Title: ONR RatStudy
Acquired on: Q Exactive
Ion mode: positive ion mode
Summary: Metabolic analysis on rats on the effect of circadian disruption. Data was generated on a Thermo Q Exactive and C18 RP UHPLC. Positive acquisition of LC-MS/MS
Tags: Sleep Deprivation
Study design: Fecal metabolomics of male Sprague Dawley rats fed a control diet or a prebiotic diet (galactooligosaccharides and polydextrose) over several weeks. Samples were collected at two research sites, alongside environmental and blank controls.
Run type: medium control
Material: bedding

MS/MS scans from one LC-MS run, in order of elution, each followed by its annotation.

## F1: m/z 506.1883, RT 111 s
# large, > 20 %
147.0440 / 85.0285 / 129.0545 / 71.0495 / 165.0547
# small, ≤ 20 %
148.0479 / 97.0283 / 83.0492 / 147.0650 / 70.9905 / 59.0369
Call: Ion C21H32NO13+, likely [M+NH4]+ of C21H28O13; structure open. Likely class: Cinnamic acids and derivatives. Confidence 0.91.
Peaks:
  165.0547: C9H9O3+
  147.0650: C6H11O4+
  147.0440: C9H7O2+
  129.0545: C6H9O3+
  97.0283: C5H5O2+
  85.0285: C4H5O2+
  83.0492: C5H7O+
  71.0495: C4H7O+
Candidates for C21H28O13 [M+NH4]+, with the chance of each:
  O=C(C=Cc1ccc(OC2OC(CO)C(O)C(O)C2O)cc1)OC1OC(CO)C(O)C(O)C1O (in silico): 0.20
  something else: 0.80

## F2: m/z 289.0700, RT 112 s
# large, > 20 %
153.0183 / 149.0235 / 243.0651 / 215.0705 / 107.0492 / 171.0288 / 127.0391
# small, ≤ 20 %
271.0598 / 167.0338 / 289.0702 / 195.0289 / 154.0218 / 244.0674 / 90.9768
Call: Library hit: Dihydrokaempferol; C15H12O6; [M+H]+; OC1C(=O)c2c(O)cc(O)cc2OC1c1ccc(O)cc1. Compound class: Phenylpropanoids and polyketides > Flavonoids.
Peaks:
  289.0702: C15H13O6+ precursor
  271.0598: C15H11O5+ (H2O lost)
  243.0651: C14H11O4+ (CH2O2 lost)
  215.0705: C13H11O3+ (C2H2O3 lost)
  195.0289: C9H7O5+ (piece *C1Oc2cc(O)cc(O)c2C(=O)C1O)
  167.0338: C8H7O4+
  153.0183: C7H5O4+
  149.0235: C8H5O3+
  127.0391: C6H7O3+
  107.0492: C7H7O+

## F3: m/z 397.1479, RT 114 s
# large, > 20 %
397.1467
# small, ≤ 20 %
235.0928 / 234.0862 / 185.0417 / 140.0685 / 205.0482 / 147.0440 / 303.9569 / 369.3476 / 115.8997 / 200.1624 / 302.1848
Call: Ion C17H26NaO9+, likely [M+Na]+ of C17H26O9; structure open. Confidence 0.96.
Peaks:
  397.1467: C17H26NaO9+ precursor
  235.0928: C11H16NaO4+
  234.0862: C11H15NaO4+•
  205.0482: C9H10NaO4+
  185.0417: C6H10NaO5+
  147.0440: C9H7O2+

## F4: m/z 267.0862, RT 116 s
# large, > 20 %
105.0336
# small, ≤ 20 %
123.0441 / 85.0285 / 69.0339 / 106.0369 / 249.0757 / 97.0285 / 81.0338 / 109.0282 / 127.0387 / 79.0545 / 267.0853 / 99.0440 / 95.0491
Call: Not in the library, but it fragments like 4,6-O-Benzylidene-D-glucopyranose (OC1OC2COC(c3ccccc3)OC2C(O)C1O) offset by -2.0157 = -H2. (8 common, 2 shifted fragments) That gives C13H14O6 ([M+H]+). The formula is firmer than the structure.
Peaks:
  267.0853: C13H15O6+ precursor
  249.0757: C13H13O5+ (H2O lost)
  127.0387: C6H7O3+
  105.0336: C7H5O+
  99.0440: C5H7O2+
  97.0285: C5H5O2+
  85.0285: C4H5O2+
  81.0338: C5H5O+
  79.0545: C6H7+
  69.0339: C4H5O+

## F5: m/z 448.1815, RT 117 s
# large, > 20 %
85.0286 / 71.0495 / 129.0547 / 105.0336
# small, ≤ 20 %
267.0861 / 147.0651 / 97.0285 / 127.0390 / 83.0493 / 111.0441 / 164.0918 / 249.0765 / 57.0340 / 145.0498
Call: Level 3: related to the [M+NH4]+ ion of Glucopyranoside, 4-ethenylphenyl 6-O-(6-deoxy-alpha-L-mannopyranosyl)-, C=Cc1ccc(OC2OC(COC3OC(C)C(O)C(O)C3O)C(O)C(O)C2O)cc1, with +O -CH2 (+1.9793 Da). 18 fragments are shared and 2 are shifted. That gives C19H26O11 ([M+NH4]+). The link is tentative.
Peaks:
  164.0918: C6H14NO4+
  147.0651: C6H11O4+
  145.0498: C6H9O4+
  129.0547: C6H9O3+
  127.0390: C6H7O3+
  111.0441: C6H7O2+
  97.0285: C5H5O2+
  85.0286: C4H5O2+
  83.0493: C5H7O+
  71.0495: C4H7O+
  57.0340: C3H5O+

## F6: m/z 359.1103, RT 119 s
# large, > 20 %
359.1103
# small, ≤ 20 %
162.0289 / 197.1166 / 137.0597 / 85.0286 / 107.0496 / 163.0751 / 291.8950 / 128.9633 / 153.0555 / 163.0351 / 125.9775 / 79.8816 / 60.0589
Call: Ion C17H20NaO7+, likely [M+Na]+ of C17H20O7; structure open. Confidence 0.98.
Peaks:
  359.1103: C17H20NaO7+ precursor
  197.1166: C11H17O3+
  163.0751: C10H11O2+
  162.0289: C7H7NaO3+•
  153.0555: C8H9O3+
  137.0597: C8H9O2+
  107.0496: C7H7O+
  85.0286: C4H5O2+

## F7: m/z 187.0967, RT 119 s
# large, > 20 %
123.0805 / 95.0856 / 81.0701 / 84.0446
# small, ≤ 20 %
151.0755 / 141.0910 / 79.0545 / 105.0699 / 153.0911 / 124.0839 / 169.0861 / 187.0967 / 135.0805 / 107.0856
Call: The ion is C9H15O4+. Confidence 1.00.
Peaks:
  187.0967: C9H15O4+ precursor
  169.0861: C9H13O3+ (H2O lost)
  151.0755: C9H11O2+ (2 H2O lost)
  141.0910: C8H13O2+ (CH2O2 lost)
  123.0805: C8H11O+ (CH2O2 + H2O lost)
  107.0856: C8H11+ (CH4O4 lost)
  105.0699: C8H9+ (CH6O4 lost)
  95.0856: C7H11+ (C2H4O4 lost)
  81.0701: C6H9+
  79.0545: C6H7+

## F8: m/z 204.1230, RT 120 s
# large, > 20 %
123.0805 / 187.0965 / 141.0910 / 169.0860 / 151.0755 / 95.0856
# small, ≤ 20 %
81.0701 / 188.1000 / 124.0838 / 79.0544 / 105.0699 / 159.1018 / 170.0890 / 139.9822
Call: The ion is C9H18NO4+. Confidence 1.00.
Peaks:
  187.0965: C9H15O4+ (NH3 lost)
  169.0860: C9H13O3+ (H2O + NH3 lost)
  159.1018: C8H15O3+ (CH3NO lost)
  151.0755: C9H11O2+ (2 H2O + NH3 lost)
  141.0910: C8H13O2+ (CH5NO2 lost)
  123.0805: C8H11O+ (CH7NO3 lost)
  105.0699: C8H9+ (CH9NO4 lost)
  95.0856: C7H11+
  81.0701: C6H9+
  79.0544: C6H7+
